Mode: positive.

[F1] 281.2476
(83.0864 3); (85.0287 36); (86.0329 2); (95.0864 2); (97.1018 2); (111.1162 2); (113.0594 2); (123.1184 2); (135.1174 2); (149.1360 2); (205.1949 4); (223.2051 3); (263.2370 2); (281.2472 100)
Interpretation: The ion is C18H33O2+. Estimated probability 0.99. tR 453 s.
Peak assignments: 281.2472 precursor; 263.2370 C18H31O+; 223.2051 C15H27O+; 205.1949 C15H25+; 135.1174 C10H15+; 113.0594 C6H9O2+; 111.1162 C8H15+; 97.1018 C7H13+; 85.0287 C4H5O2+; 83.0864 C6H11+

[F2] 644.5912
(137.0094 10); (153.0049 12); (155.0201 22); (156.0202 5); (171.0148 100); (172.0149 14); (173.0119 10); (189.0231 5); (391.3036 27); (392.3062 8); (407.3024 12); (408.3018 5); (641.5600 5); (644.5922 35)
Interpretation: Not annotated. tR 397 s.

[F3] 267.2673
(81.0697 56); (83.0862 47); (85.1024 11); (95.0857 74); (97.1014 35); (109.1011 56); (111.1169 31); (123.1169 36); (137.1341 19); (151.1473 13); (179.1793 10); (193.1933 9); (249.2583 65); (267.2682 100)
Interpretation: The ion is C18H35O+. Estimated probability 1.00. tR 395 s.
Peak assignments: 267.2682 precursor; 249.2583 C18H33+; 179.1793 C13H23+; 151.1473 C11H19+; 123.1169 C9H15+; 111.1169 C8H15+; 109.1011 C8H13+; 97.1014 C7H13+; 95.0857 C7H11+; 83.0862 C6H11+; 81.0697 C6H9+

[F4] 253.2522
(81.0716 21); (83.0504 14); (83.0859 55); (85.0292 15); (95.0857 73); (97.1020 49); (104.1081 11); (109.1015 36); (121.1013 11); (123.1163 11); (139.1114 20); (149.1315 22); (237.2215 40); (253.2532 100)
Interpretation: The ion is C17H33O+. Estimated probability 0.99. tR 401 s.
Peak assignments: 253.2532 precursor; 237.2215 C16H29O+; 139.1114 C9H15O+; 123.1163 C9H15+; 121.1013 C9H13+; 109.1015 C8H13+; 95.0857 C7H11+; 83.0859 C6H11+

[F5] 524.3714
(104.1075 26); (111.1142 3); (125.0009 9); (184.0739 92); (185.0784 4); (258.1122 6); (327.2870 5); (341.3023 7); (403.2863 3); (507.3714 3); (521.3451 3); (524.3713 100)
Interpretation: LPC 18:0, C26H54NO7P, [M+H]+; lysophosphatidylcholine by its class-specific fragments. Branching and the place of the chain on the backbone are not determined. tR 360 s.
Peak assignments: 524.3713 precursor; 341.3023 C21H41O3+; 327.2870 C20H39O3+; 184.0739 C5H15NO4P+; 104.1075 C5H14NO+

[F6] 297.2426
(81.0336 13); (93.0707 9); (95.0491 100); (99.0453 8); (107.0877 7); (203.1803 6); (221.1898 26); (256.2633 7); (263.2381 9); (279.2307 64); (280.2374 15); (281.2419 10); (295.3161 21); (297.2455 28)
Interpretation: The ion is C18H33O3+. Estimated probability 0.98. tR 362 s.
Peak assignments: 279.2307 C18H31O2+; 221.1898 C15H25O+; 203.1803 C15H23+; 95.0491 C6H7O+; 81.0336 C5H5O+

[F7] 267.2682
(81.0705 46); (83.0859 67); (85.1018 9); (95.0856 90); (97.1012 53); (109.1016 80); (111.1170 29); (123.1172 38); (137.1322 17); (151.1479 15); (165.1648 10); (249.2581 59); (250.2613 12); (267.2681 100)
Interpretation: The ion is C18H35O+. Estimated probability 1.00. tR 428 s.
Peak assignments: 267.2681 precursor; 249.2581 C18H33+; 151.1479 C11H19+; 137.1322 C10H17+; 123.1172 C9H15+; 111.1170 C8H15+; 109.1016 C8H13+; 97.1012 C7H13+; 95.0856 C7H11+; 85.1018 C6H13+; 83.0859 C6H11+; 81.0705 C6H9+

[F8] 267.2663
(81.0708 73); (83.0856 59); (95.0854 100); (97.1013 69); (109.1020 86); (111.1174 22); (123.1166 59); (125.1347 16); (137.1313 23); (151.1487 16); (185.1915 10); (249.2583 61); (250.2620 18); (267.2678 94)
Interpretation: The ion is C18H35O+. Estimated probability 1.00. tR 377 s.
Peak assignments: 267.2678 precursor; 249.2583 C18H33+; 151.1487 C11H19+; 137.1313 C10H17+; 123.1166 C9H15+; 111.1174 C8H15+; 97.1013 C7H13+; 95.0854 C7H11+; 83.0856 C6H11+

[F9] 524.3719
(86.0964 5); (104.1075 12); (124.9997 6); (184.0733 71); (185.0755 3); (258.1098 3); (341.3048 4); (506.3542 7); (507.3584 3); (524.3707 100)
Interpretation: Lipid: LPC 18:0 (C26H54NO7P, [M+H]+). The spectrum gives chain length, not branching or attachment site. tR 362 s.
Peak assignments: 524.3707 precursor; 341.3048 C21H41O3+; 184.0733 C5H15NO4P+; 124.9997 C2H6O4P+; 104.1075 C5H14NO+; 86.0964 C5H12N+

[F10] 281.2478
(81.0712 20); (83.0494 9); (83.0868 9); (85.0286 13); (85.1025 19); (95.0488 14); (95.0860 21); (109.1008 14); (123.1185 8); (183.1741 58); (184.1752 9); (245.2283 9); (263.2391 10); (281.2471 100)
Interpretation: The ion is C18H33O2+. Estimated probability 1.00. tR 361 s.
Peak assignments: 281.2471 precursor; 183.1741 C12H23O+; 109.1008 C8H13+; 95.0860 C7H11+; 95.0488 C6H7O+; 85.0286 C4H5O2+; 83.0494 C5H7O+

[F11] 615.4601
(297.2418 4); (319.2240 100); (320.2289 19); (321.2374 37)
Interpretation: C36H64NaO6+; most likely C18H32O3 as [2M+Na]+. No structure assigned. Another ion of the same compound would help confirm this. Estimated probability 0.91. tR 362 s.
Peak assignments: 321.2374 C18H34NaO3+; 297.2418 C18H33O3+

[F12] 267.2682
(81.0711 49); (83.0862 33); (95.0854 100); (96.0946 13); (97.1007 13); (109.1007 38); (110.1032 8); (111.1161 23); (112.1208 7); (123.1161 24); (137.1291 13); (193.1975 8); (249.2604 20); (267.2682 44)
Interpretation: The ion is C18H35O+. May be an in-source fragment. Estimated probability 0.91. tR 463 s.
Peak assignments: 267.2682 precursor; 123.1161 C9H15+; 111.1161 C8H15+; 109.1007 C8H13+; 97.1007 C7H13+; 95.0854 C7H11+; 83.0862 C6H11+

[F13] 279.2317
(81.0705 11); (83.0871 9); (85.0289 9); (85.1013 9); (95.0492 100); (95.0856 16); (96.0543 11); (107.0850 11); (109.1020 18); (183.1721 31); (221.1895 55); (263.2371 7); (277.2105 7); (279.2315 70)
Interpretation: The ion is C18H31O2+. Estimated probability 0.98. tR 360 s.
Peak assignments: 279.2315 precursor; 221.1895 C15H25O+; 109.1020 C8H13+; 107.0850 C8H11+; 95.0856 C7H11+; 95.0492 C6H7O+; 85.1013 C6H13+; 85.0289 C4H5O2+; 81.0705 C6H9+

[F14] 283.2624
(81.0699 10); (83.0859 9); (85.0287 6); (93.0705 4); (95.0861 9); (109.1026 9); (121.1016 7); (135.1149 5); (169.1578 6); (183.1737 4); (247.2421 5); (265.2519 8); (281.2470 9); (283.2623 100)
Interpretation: The ion is C18H35O2+. Estimated probability 1.00. tR 387 s.
Peak assignments: 283.2623 precursor; 265.2519 C18H33O+; 247.2421 C18H31+; 183.1737 C12H23O+; 169.1578 C11H21O+; 121.1016 C9H13+; 95.0861 C7H11+; 93.0705 C7H9+; 85.0287 C4H5O2+; 83.0859 C6H11+; 81.0699 C6H9+

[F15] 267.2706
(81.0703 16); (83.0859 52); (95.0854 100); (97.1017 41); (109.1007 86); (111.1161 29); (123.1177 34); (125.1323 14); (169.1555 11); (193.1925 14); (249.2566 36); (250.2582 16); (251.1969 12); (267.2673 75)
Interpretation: The ion is C18H35O+. Estimated probability 1.00. tR 350 s.
Peak assignments: 267.2673 precursor; 249.2566 C18H33+; 125.1323 C9H17+; 111.1161 C8H15+; 109.1007 C8H13+; 97.1017 C7H13+; 95.0854 C7H11+; 83.0859 C6H11+; 81.0703 C6H9+

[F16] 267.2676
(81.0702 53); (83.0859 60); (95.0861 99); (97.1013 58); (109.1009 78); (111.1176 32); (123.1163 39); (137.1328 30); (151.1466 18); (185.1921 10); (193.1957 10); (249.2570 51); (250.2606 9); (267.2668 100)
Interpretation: The ion is C18H35O+. Estimated probability 1.00. tR 394 s.
Peak assignments: 267.2668 precursor; 249.2570 C18H33+; 193.1957 C14H25+; 137.1328 C10H17+; 123.1163 C9H15+; 111.1176 C8H15+; 109.1009 C8H13+; 97.1013 C7H13+; 95.0861 C7H11+; 83.0859 C6H11+; 81.0702 C6H9+

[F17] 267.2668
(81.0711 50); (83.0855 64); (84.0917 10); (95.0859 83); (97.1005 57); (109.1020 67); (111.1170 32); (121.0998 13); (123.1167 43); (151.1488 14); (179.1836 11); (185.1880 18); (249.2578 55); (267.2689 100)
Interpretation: The ion is C18H35O+. Estimated probability 1.00. tR 362 s.
Peak assignments: 267.2689 precursor; 249.2578 C18H33+; 151.1488 C11H19+; 123.1167 C9H15+; 111.1170 C8H15+; 97.1005 C7H13+; 95.0859 C7H11+; 83.0855 C6H11+

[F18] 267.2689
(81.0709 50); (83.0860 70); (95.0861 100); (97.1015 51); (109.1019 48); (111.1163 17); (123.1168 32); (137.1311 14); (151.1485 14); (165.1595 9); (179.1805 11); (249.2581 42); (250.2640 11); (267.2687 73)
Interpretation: The ion is C18H35O+. May be an in-source fragment. Estimated probability 1.00. tR 385 s.
Peak assignments: 267.2687 precursor; 249.2581 C18H33+; 151.1485 C11H19+; 123.1168 C9H15+; 111.1163 C8H15+; 109.1019 C8H13+; 97.1015 C7H13+; 95.0861 C7H11+; 83.0860 C6H11+

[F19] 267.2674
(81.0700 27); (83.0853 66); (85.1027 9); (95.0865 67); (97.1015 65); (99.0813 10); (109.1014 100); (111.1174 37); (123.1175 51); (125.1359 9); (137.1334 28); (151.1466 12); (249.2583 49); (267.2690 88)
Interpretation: The ion is C18H35O+. Estimated probability 1.00. tR 366 s.
Peak assignments: 267.2690 precursor; 249.2583 C18H33+; 123.1175 C9H15+; 111.1174 C8H15+; 109.1014 C8H13+; 97.1015 C7H13+; 83.0853 C6H11+; 81.0700 C6H9+

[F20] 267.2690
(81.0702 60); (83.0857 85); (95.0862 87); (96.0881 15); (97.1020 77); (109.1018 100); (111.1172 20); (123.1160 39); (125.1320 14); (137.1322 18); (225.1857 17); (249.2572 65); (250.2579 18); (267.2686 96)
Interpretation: The ion is C18H35O+. Estimated probability 1.00. tR 357 s.
Peak assignments: 267.2686 precursor; 249.2572 C18H33+; 137.1322 C10H17+; 125.1320 C9H17+; 123.1160 C9H15+; 111.1172 C8H15+; 109.1018 C8H13+; 97.1020 C7H13+; 95.0862 C7H11+; 83.0857 C6H11+; 81.0702 C6H9+

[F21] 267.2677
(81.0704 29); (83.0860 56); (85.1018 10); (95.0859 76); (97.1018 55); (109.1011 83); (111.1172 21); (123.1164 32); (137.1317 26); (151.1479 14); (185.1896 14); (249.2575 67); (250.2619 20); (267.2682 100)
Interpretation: The ion is C18H35O+. Estimated probability 1.00. tR 394 s.
Peak assignments: 267.2682 precursor; 249.2575 C18H33+; 185.1896 C12H25O+; 151.1479 C11H19+; 137.1317 C10H17+; 123.1164 C9H15+; 111.1172 C8H15+; 109.1011 C8H13+; 97.1018 C7H13+; 95.0859 C7H11+; 85.1018 C6H13+; 83.0860 C6H11+; 81.0704 C6H9+

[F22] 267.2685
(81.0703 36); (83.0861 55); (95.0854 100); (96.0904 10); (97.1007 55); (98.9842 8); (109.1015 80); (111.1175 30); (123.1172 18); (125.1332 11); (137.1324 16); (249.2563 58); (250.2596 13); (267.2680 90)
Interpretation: The ion is C18H35O+. Estimated probability 1.00. tR 363 s.
Peak assignments: 267.2680 precursor; 249.2563 C18H33+; 137.1324 C10H17+; 125.1332 C9H17+; 123.1172 C9H15+; 111.1175 C8H15+; 109.1015 C8H13+; 97.1007 C7H13+; 95.0854 C7H11+; 83.0861 C6H11+; 81.0703 C6H9+

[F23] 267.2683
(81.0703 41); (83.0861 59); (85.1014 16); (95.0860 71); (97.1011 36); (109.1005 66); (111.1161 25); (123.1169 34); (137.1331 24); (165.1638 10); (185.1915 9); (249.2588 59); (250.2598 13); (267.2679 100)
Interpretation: The ion is C18H35O+. Estimated probability 1.00. tR 396 s.
Peak assignments: 267.2679 precursor; 249.2588 C18H33+; 165.1638 C12H21+; 137.1331 C10H17+; 123.1169 C9H15+; 111.1161 C8H15+; 109.1005 C8H13+; 97.1011 C7H13+; 95.0860 C7H11+; 85.1014 C6H13+; 83.0861 C6H11+; 81.0703 C6H9+

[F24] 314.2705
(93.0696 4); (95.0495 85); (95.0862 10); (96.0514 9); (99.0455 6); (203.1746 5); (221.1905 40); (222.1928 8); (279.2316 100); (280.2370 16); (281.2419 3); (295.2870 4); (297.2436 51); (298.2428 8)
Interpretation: C18H36NO3+; most likely C18H32O3 as [M+NH4]+. No structure assigned. Estimated probability 0.94. tR 361 s.
Peak assignments: 297.2436 C18H33O3+; 279.2316 C18H31O2+; 221.1905 C15H25O+; 95.0862 C7H11+; 95.0495 C6H7O+

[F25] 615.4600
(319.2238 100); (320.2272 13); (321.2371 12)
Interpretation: C36H64NaO6+; most likely C18H32O3 as [2M+Na]+. No structure assigned. Another ion of the same compound would help confirm this. Estimated probability 0.92. tR 360 s.
Peak assignments: 319.2238 C18H32NaO3+

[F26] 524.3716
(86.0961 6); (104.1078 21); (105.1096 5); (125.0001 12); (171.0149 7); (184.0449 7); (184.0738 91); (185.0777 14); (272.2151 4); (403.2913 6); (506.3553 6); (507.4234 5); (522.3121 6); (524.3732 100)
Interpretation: LPC 18:0, C26H54NO7P, [M+H]+; lysophosphatidylcholine by its class-specific fragments. Branching and the place of the chain on the backbone are not determined. tR 360 s.
Peak assignments: 524.3732 precursor; 184.0738 C5H15NO4P+; 125.0001 C2H6O4P+; 104.1078 C5H14NO+; 86.0961 C5H12N+

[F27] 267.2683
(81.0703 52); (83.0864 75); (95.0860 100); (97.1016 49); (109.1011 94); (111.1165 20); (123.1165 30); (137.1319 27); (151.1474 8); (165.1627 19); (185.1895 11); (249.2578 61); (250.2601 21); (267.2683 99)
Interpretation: The ion is C18H35O+. Estimated probability 1.00. tR 421 s.
Peak assignments: 267.2683 precursor; 249.2578 C18H33+; 185.1895 C12H25O+; 165.1627 C12H21+; 151.1474 C11H19+; 137.1319 C10H17+; 123.1165 C9H15+; 111.1165 C8H15+; 109.1011 C8H13+; 97.1016 C7H13+; 95.0860 C7H11+; 83.0864 C6H11+; 81.0703 C6H9+

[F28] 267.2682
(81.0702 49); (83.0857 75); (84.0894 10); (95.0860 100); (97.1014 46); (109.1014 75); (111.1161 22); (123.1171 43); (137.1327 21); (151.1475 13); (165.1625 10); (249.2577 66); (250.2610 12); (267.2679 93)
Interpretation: The ion is C18H35O+. Estimated probability 1.00. tR 403 s.
Peak assignments: 267.2679 precursor; 249.2577 C18H33+; 165.1625 C12H21+; 151.1475 C11H19+; 137.1327 C10H17+; 123.1171 C9H15+; 111.1161 C8H15+; 109.1014 C8H13+; 97.1014 C7H13+; 95.0860 C7H11+; 83.0857 C6H11+; 81.0702 C6H9+

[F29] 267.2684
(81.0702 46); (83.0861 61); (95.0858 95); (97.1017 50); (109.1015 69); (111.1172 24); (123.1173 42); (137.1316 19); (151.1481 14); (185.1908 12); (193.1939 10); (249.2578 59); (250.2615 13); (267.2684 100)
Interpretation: The ion is C18H35O+. Estimated probability 1.00. tR 427 s.
Peak assignments: 267.2684 precursor; 249.2578 C18H33+; 193.1939 C14H25+; 151.1481 C11H19+; 137.1316 C10H17+; 123.1173 C9H15+; 111.1172 C8H15+; 109.1015 C8H13+; 97.1017 C7H13+; 95.0858 C7H11+; 83.0861 C6H11+; 81.0702 C6H9+

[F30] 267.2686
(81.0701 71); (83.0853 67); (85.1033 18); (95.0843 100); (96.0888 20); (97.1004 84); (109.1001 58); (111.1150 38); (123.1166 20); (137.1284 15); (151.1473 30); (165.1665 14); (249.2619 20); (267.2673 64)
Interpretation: The ion is C18H35O+. Estimated probability 1.00. tR 463 s.
Peak assignments: 267.2673 precursor; 151.1473 C11H19+; 123.1166 C9H15+; 109.1001 C8H13+; 97.1004 C7H13+; 95.0843 C7H11+; 83.0853 C6H11+; 81.0701 C6H9+

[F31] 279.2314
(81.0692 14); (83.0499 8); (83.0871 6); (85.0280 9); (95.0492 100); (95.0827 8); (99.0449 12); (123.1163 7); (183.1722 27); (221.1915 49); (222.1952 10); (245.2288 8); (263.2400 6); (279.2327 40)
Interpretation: The ion is C18H31O2+. Estimated probability 0.98. tR 359 s.
Peak assignments: 279.2327 precursor; 123.1163 C9H15+; 99.0449 C5H7O2+; 95.0492 C6H7O+; 85.0280 C4H5O2+; 83.0499 C5H7O+; 81.0692 C6H9+

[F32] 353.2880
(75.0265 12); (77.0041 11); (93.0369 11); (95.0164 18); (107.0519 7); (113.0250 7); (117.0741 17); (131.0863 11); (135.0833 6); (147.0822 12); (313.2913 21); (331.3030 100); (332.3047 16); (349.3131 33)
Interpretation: No confident match or formula. tR 427 s.

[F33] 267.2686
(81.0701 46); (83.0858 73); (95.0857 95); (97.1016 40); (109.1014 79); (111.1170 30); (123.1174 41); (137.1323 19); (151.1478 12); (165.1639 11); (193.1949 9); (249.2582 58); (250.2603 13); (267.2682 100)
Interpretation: The ion is C18H35O+. Estimated probability 1.00. tR 425 s.
Peak assignments: 267.2682 precursor; 249.2582 C18H33+; 193.1949 C14H25+; 165.1639 C12H21+; 151.1478 C11H19+; 137.1323 C10H17+; 123.1174 C9H15+; 111.1170 C8H15+; 109.1014 C8H13+; 97.1016 C7H13+; 95.0857 C7H11+; 83.0858 C6H11+; 81.0701 C6H9+

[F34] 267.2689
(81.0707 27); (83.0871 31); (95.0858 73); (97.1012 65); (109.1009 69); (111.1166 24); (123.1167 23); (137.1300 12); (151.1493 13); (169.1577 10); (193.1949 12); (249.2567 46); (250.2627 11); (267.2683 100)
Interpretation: The ion is C18H35O+. Estimated probability 1.00. tR 364 s.
Peak assignments: 267.2683 precursor; 249.2567 C18H33+; 193.1949 C14H25+; 169.1577 C11H21O+; 123.1167 C9H15+; 111.1166 C8H15+; 109.1009 C8H13+; 97.1012 C7H13+; 95.0858 C7H11+; 81.0707 C6H9+

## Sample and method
Instrument: maXis
Study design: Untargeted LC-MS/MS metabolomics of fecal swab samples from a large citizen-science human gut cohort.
This injection: run type: blank
Project: AmericanGut3K dataset
Keywords: Fecal
MassIVE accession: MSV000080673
